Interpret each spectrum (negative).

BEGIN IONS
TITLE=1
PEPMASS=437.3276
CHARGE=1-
419.3167 999 C26H43O4- (loss of H2O)
437.3259 936 precursor
321.2437 266 C20H33O3- (loss of C6H12O2)
113.0246 149 C5H5O3-
420.3199 134
137.0974 117 C9H13O-
179.1442 111 C12H19O-
393.3393 97 C25H45O3- (loss of CO2)
85.0295 86 C4H5O2-
239.1654 81 C14H23O3- (loss of C12H22O2)
237.2226 79 C16H29O-
401.3068 72 C26H41O3- (loss of 2 H2O)
80.0269 63
195.1754 60 C13H23O-
125.0608 59 C7H9O2-
293.2483 55 C19H33O2- (loss of C7H12O3)
57.0344 50 C3H5O-
195.1386 47 C12H19O2-
281.2123 47 C17H29O3- (loss of C9H16O2)
113.0609 45 C6H9O2-
97.0657 42 C6H9O-
283.2277 40 C17H31O3- (loss of C9H14O2)
END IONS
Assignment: C26H45O5-; most likely C26H46O5 as [M-H]-. No structure assigned. CE 27.5.

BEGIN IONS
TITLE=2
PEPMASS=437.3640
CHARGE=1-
437.3647 999 precursor
99.0453 824 C5H7O2-
125.0974 160 C8H13O-
419.3546 90 C27H47O3- (loss of H2O)
97.0660 84 C6H9O-
381.3383 66 C24H45O3- (loss of C3H4O)
151.0766 57 C9H11O2-
267.2697 54 C18H35O- (loss of C9H14O3)
152.9965 44
393.3762 43
78.9591 41
57.0345 36 C3H5O-
136.0533 28
401.3444 28
125.0612 24
83.0504 23
87.0090 23
100.0488 18
321.3169 18
368.1260 18
80.9512 17
59.0140 16
END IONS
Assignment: C27H49O4-; most likely C27H50O4 as [M-H]-. No structure assigned. CE 27.5.

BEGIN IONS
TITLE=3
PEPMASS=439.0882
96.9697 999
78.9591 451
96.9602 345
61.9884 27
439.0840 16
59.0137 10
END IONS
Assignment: No confident match or formula. CE 27.5.

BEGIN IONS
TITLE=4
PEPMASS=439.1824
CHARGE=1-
59.0138 999 C2H3O2-
89.0245 787 C3H5O3-
71.0139 705 C3H3O2-
379.1614 675 C16H27O10- (loss of C2H4O2)
247.1187 430 C11H19O6- (loss of C7H12O6)
101.0246 415 C4H5O3-
179.0560 251 C6H11O6-
113.0246 249 C5H5O3-
149.0458 239 C5H9O5-
119.0349 188 C4H7O4-
85.0294 168 C4H5O2-
73.0294 139 C3H5O2-
161.0458 110 C6H9O5-
131.0347 107 C5H7O4-
96.9602 99
191.0569 95 C7H11O6-
195.0659 66 C10H11O4-
99.0089 50 C4H3O3-
143.0347 49 C6H7O4-
150.0327 45
189.0201 41
95.0138 38
END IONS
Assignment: Ion formula C18H31O12-; adduct and structure open. CE 27.5.

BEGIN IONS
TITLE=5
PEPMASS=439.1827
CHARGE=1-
247.1191 999 C11H19O6- (loss of C7H12O6)
379.1613 940 C16H27O10- (loss of C2H4O2)
71.0139 583 C3H3O2-
59.0139 504 C2H3O2-
101.0246 367 C4H5O3-
161.0456 325 C6H9O5-
85.0295 287 C4H5O2-
113.0245 244 C5H5O3-
89.0245 212 C3H5O3-
73.0296 187 C3H5O2-
439.1771 115
96.9697 102
99.0090 99 C4H3O3-
96.9601 95
83.0140 75 C4H3O2-
131.0349 66 C5H7O4-
191.0559 63 C7H11O6-
380.1637 63
95.0141 60 C5H3O2-
248.1213 57
78.9589 53
87.0088 49 C3H3O3-
END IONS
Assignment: C18H31O12-; most likely C16H28O10 as [M+CH3COO]-. No structure assigned. CE 27.5.

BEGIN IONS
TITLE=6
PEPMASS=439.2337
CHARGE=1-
59.0139 999 C2H3O2-
374.2199 37
71.0138 27
113.0245 18
101.0248 13
60.0172 12
85.0296 10
END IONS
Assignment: Best formula C23H36O8 as [M-H]-; not identified further. CE 27.5.

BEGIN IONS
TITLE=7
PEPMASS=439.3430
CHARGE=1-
439.3432 999 precursor
395.3540 277 C25H47O3- (loss of CO2)
141.1287 175 C9H17O-
253.2173 79 C16H29O2- (loss of C10H18O3)
271.2282 79 C16H31O3- (loss of C10H16O2)
71.0503 72 C4H7O-
267.2701 63 C18H35O- (loss of C8H12O4)
167.1082 48 C10H15O2-
377.3430 46 C25H45O2- (loss of CH2O3)
139.1132 45 C9H15O-
57.0345 36 C3H5O-
396.3557 29
85.0297 26 C4H5O2-
127.0766 24 C7H11O2-
99.0452 23 C5H7O2-
83.0504 20 C5H7O-
269.2129 20 C16H29O3- (loss of C10H18O2)
421.3336 16 C26H45O4- (loss of H2O)
73.0294 14 C3H5O2-
185.1187 14 C10H17O3-
69.0345 12 C4H5O-
211.1715 12 C13H23O2-
END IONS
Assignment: C26H47O5-; most likely C26H48O5 as [M-H]-. No structure assigned. CE 27.5.

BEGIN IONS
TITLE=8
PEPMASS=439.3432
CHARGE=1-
395.3536 999 C25H47O3- (loss of CO2)
377.3434 204 C25H45O2- (loss of CH2O3)
421.3337 149 C26H45O4- (loss of H2O)
396.3575 134
113.0246 51 C5H5O3-
255.1966 49 C15H27O3- (loss of C11H20O2)
393.3365 32
403.3205 31
281.2492 28
85.0296 26
409.3330 21
377.3018 17
70.9633 16
70.9600 15
351.3241 15
69.0347 14
359.3331 14
59.0141 13
83.0505 13
253.2187 12
75.9127 11
379.3235 11
END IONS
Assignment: C26H47O5-; most likely C26H48O5 as [M-H]-. No structure assigned. CE 27.5.

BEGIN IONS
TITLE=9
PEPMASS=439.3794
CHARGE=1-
439.3797 999 precursor
251.2382 120 C17H31O- (loss of C10H20O3)
375.3631 68 C26H47O- (loss of CH2O2 + H2O)
141.1289 58 C9H17O-
267.2337 40 C17H31O2- (loss of C10H20O2)
393.3746 31 C26H49O2- (loss of CH2O2)
395.3146 24
153.1284 17 C10H17O-
155.1442 17 C10H19O-
391.3611 16
87.0087 15 C3H3O3-
71.0502 13 C4H7O-
83.0505 11 C5H7O-
267.2693 11 C18H35O- (loss of C9H16O3)
99.0450 10 C5H7O2-
85.0296 8 C4H5O2-
402.9409 8
223.2080 7 C15H27O-
268.2357 7
81.0348 6 C5H5O-
84.0594 6
365.3794 6 C25H49O- (loss of C2H2O3)
END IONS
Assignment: Ion formula C27H51O4-; adduct and structure open. Likely class: Fatty Acyls. CE 27.5.

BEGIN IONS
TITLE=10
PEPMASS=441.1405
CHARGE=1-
119.0504 999 C8H7O-
163.0402 967 C9H7O3-
89.0245 110 C3H5O3-
133.0508 71 C5H9O4-
325.0931 64 C15H17O8- (loss of C5H8O3)
61.9884 50
164.0434 47
120.0538 42
173.0458 42 C7H9O5-
307.0826 36
59.0138 28
71.0138 27
191.0562 25
93.0348 23
118.9810 15
87.0089 14
101.0248 12
397.1127 11
85.0297 10
135.0451 10
END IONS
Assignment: C20H25O11-; most likely C20H26O11 as [M-H]-. No structure assigned. CE 27.5.

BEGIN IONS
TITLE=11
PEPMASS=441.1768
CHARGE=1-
139.0766 999 C8H11O2-
279.1240 604 C15H19O5- (loss of C6H10O5)
205.1234 286 C13H17O2-
187.1135 201 C13H15O-
124.0530 187 C7H8O2-•
168.0792 185 C9H12O3-•
59.0138 157 C2H3O2-
137.0607 132 C8H9O2-
57.0346 114 C3H5O-
71.0139 113 C3H3O2-
122.0374 112 C7H6O2-•
381.1761 89
109.0296 82 C6H5O2-
303.1231 82
191.0562 81 C7H11O6-
235.1345 81 C14H19O3-
273.1136 77 C16H17O4- (loss of C5H12O6)
97.0295 75 C5H5O2-
169.0868 73 C9H13O3-
113.0245 68 C5H5O3-
89.0245 66 C3H5O3-
109.0658 65 C7H9O-
END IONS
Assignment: C21H29O10-; most likely C21H30O10 as [M-H]-. No structure assigned. CE 27.5.

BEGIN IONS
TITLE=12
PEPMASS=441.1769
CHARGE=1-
59.0138 999 C2H3O2-
191.0562 700 C7H11O6-
223.1341 683 C13H19O3-
173.0456 613 C7H9O5-
267.1240 365 C14H19O5- (loss of C7H10O5)
441.1752 333 precursor
93.0346 208 C6H5O-
61.9884 120
111.0452 90 C6H7O2-
155.0351 84 C7H7O4-
85.0295 71 C4H5O2-
71.0139 54 C3H3O2-
87.0088 46 C3H3O3-
137.0239 43 C7H5O3-
83.0503 42 C5H7O-
224.1358 41
57.0345 39
99.0451 39
267.1581 39
163.1126 32
127.0398 27
161.1334 26
END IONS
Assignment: Ion formula C21H29O10-; adduct and structure open. CE 27.5.

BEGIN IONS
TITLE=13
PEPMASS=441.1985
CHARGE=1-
381.1766 999 C16H29O10- (loss of C2H4O2)
59.0138 632 C2H3O2-
235.1188 557 C10H19O6-
96.9602 420
71.0138 369 C3H3O2-
101.0245 283 C4H5O3-
96.9696 252
61.9883 182
113.0245 176 C5H5O3-
85.0296 172 C4H5O2-
78.9591 154
161.0458 152 C6H9O5-
181.0507 137 C9H9O4-
89.0244 128 C3H5O3-
73.0294 108 C3H5O2-
343.1024 84
83.0140 71 C4H3O2-
191.0563 70 C7H11O6-
382.1796 59
279.0184 56
148.0407 54
99.0089 47 C4H3O3-
END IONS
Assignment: Ion formula C18H33O12-; adduct and structure open. CE 27.5.

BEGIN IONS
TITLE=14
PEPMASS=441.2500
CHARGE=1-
59.0138 999 C2H3O2-
374.7224 58
71.0139 42 C3H3O2-
101.0246 27
73.0297 23
89.0247 20
113.0249 19
85.0296 17
375.2244 16
191.0573 12
399.2420 12
80.9168 10
93.0346 10
173.0456 10
END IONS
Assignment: C23H37O8-; most likely C23H38O8 as [M-H]-. No structure assigned. CE 27.5.

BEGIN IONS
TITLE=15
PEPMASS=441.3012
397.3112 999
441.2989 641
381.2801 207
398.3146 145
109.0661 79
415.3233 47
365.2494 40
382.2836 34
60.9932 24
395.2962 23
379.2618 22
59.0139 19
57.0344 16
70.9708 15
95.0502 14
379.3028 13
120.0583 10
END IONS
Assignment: Unknown. CE 27.5.

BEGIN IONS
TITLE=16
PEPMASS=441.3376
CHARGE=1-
441.3374 999 precursor
289.2177 9 C19H29O2- (loss of C10H16O)
96.9601 8
191.1446 7 C13H19O-
189.1285 6 C13H17O-
273.1870 6 C18H25O2- (loss of C11H20O)
71.0161 5
END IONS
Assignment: Ion formula C29H45O3-; adduct and structure open. CE 27.5.

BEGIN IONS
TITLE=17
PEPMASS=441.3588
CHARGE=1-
441.3596 999 precursor
313.2388 233 C18H33O4- (loss of C8H16O)
283.2281 173 C17H31O3- (loss of C9H18O2)
139.1129 63 C9H15O-
127.1132 35 C8H15O-
239.2383 30 C16H31O-
405.3405 29
72.9933 23 C2HO3-
96.9603 23
59.0139 22 C2H3O2-
267.2345 21 C17H31O2- (loss of C9H18O3)
314.2438 21
237.2235 19 C16H29O-
423.3495 19 C26H47O4- (loss of H2O)
311.2244 17 C18H31O4- (loss of C8H18O)
397.3277 17
295.2296 15
297.2447 14 C18H33O3- (loss of C8H16O2)
284.2319 12
285.2077 11 C16H29O4- (loss of C10H20O)
157.1242 9
265.2172 9
END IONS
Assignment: C26H49O5-; most likely C26H50O5 as [M-H]-. No structure assigned. Likely class: Fatty Acyls. CE 27.5.

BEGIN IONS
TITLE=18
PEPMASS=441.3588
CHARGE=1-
269.2125 999 C16H29O3- (loss of C10H20O2)
313.2386 822 C18H33O4- (loss of C8H16O)
283.2283 533 C17H31O3- (loss of C9H18O2)
299.2232 505 C17H31O4- (loss of C9H18O)
423.3488 220 C26H47O4- (loss of H2O)
171.1394 162 C10H19O2-
157.1235 93 C9H17O2-
314.2421 92
270.2160 69
300.2260 66
297.2436 61 C18H33O3- (loss of C8H16O2)
169.1237 53 C10H17O2-
327.2529 48
96.9602 46
57.0346 40 C3H5O-
421.3464 39
284.2307 38
59.0138 36
267.2346 36
73.0294 33
239.2378 32
253.2173 30
END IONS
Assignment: C26H49O5-; most likely C26H50O5 as [M-H]-. No structure assigned. CE 27.5.

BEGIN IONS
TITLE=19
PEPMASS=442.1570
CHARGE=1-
61.9883 999
59.0139 109 C2H3O2-
71.0139 84 C3H3O2-
93.0346 68 C6H5O-
137.0243 58 C7H5O3-
89.0244 56 C3H5O3-
191.0557 56 C7H11O6-
101.0245 51 C4H5O3-
173.0455 40 C7H9O5-
425.1401 34
137.0610 33
135.0449 32
85.0295 30
113.0244 29
149.0612 28
209.0820 26
161.0239 25
73.0294 22
119.0352 21
382.1772 21
78.9591 20
161.0456 20
END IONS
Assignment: Level 4: C16H28NO13-. CE 27.5.

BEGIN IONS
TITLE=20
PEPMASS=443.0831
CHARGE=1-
88.9881 999 C2HO4-
191.0562 727 C7H11O6-
59.0138 301 C2H3O2-
71.0139 173 C3H3O2-
281.1391 165
60.9931 148 CHO3-
101.0245 130 C4H5O3-
89.0245 129 C3H5O3-
85.0296 116 C4H5O2-
87.0089 101 C3H3O3-
113.0247 75 C5H5O3-
353.0875 73
193.0512 66 C10H9O4-
280.9521 52
93.0348 41 C6H5O-
134.0375 40
57.0345 38
171.1180 38
179.0717 36
137.0244 32
173.0464 32
135.0451 31
END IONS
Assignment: Best ion formula, uncertain: C18H19O13-. CE 27.5.

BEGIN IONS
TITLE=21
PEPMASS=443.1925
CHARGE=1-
443.1923 999 precursor
59.0139 429 C2H3O2-
71.0139 302 C3H3O2-
89.0245 226 C3H5O3-
101.0245 209 C4H5O3-
113.0246 125 C5H5O3-
85.0296 120 C4H5O2-
119.0352 100 C4H7O4-
88.9883 76 C2HO4-
73.0294 62 C3H5O2-
87.0089 62 C3H3O3-
191.0567 61 C7H11O6-
265.0721 39 C13H13O6- (loss of C8H18O4)
83.0141 38 C4H3O2-
72.9931 34 C2HO3-
75.0088 33 C2H3O3-
57.0344 32 C3H5O-
179.0715 27 C10H11O3-
95.0138 26 C5H3O2-
161.0456 26 C6H9O5-
173.0458 26 C7H9O5-
99.0090 24 C4H3O3-
END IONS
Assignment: C21H31O10-; most likely C21H32O10 as [M-H]-. No structure assigned. Likely class: Prenol lipids. CE 27.5.
Chance of each structure for C21H32O10 [M-H]-: dihydrophaseic acid 4-O-glucoside, CC(C=CC1(O)C2(C)COC1(C)CC(OC1OC(CO)C(O)C(O)C1O)C2)=CC(=O)O (0.16); other (0.84)

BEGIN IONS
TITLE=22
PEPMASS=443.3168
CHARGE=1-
443.3170 999 precursor
399.3279 129 C27H43O2- (loss of CO2)
397.3103 32
395.2943 27
379.3015 25 C27H39O- (loss of CH2O2 + H2O)
400.3326 19
381.2802 15 C26H37O2- (loss of C2H6O2)
369.2794 14
71.0139 9 C3H3O2-
367.3033 8
381.3210 8
396.2999 8
83.0503 6 C5H7O-
379.2591 6
69.0343 5
72.9933 5
365.2856 5
370.2835 5
382.7167 5
383.2944 5
398.3131 5
END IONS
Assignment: Ion formula C28H43O4-; adduct and structure open. CE 27.5.

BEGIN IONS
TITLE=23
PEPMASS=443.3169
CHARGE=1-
443.3168 999 precursor
395.2953 186 C27H39O2- (loss of CH4O2)
397.3114 132 C27H41O2- (loss of CH2O2)
381.2800 91 C26H37O2- (loss of C2H6O2)
379.2637 41
396.2993 29
399.3289 25
383.2957 15 C26H39O2- (loss of C2H4O2)
59.0138 14 C2H3O2-
116.9289 12
398.3135 12
382.2848 11
425.3036 11
379.3035 10
441.3001 8
61.9882 6
95.0502 6
END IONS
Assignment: Ion formula C28H43O4-; adduct and structure open. CE 27.5.

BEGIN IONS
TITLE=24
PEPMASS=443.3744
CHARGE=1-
443.3743 999 precursor
283.2277 85 C17H31O3- (loss of C9H20O2)
425.3643 69 C26H49O4- (loss of H2O)
313.2388 61 C18H33O4- (loss of C8H18O)
269.2126 58 C16H29O3- (loss of C10H22O2)
299.2232 32 C17H31O4- (loss of C9H20O)
157.1235 25 C9H17O2-
297.2438 24 C18H33O3- (loss of C8H18O2)
407.3517 23
141.1288 18 C9H17O-
171.1395 16 C10H19O2-
389.3412 13
59.0137 12 C2H3O2-
127.1130 12 C8H15O-
423.3492 12
267.2329 11 C17H31O2- (loss of C9H20O3)
426.3683 10
73.0295 9 C3H5O2-
253.2174 8 C16H29O2- (loss of C10H22O3)
155.1080 7 C9H15O2-
239.2377 7 C16H31O-
265.2166 7
END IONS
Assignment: C26H51O5-; most likely C26H52O5 as [M-H]-. No structure assigned. CE 27.5.

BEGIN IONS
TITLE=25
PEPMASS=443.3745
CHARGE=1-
443.3746 999 precursor
283.2281 96 C17H31O3- (loss of C9H20O2)
313.2382 77 C18H33O4- (loss of C8H18O)
425.3643 66 C26H49O4- (loss of H2O)
269.2122 65 C16H29O3- (loss of C10H22O2)
299.2231 55 C17H31O4- (loss of C9H20O)
157.1235 37 C9H17O2-
297.2433 22 C18H33O3- (loss of C8H18O2)
423.3489 22
171.1393 20 C10H19O2-
141.1288 19 C9H17O-
59.0138 17 C2H3O2-
155.1081 15 C9H15O2-
267.2336 14 C17H31O2- (loss of C9H20O3)
407.3528 13 C26H47O3- (loss of 2 H2O)
253.2180 12 C16H29O2- (loss of C10H22O3)
389.3428 12 C26H45O2- (loss of 3 H2O)
127.1133 11 C8H15O-
169.1237 9 C10H17O2-
239.2379 9 C16H31O-
314.2420 8
426.3697 8
END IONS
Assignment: C26H51O5-; most likely C26H52O5 as [M-H]-. No structure assigned. Likely class: Fatty Acyls. CE 27.5.

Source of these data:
Organism listed for the study: Ilex latifolia
Instrument: Q Exactive
Title: Reference metabolome of Ilex latifolia, several tissues, redundant spectra removed
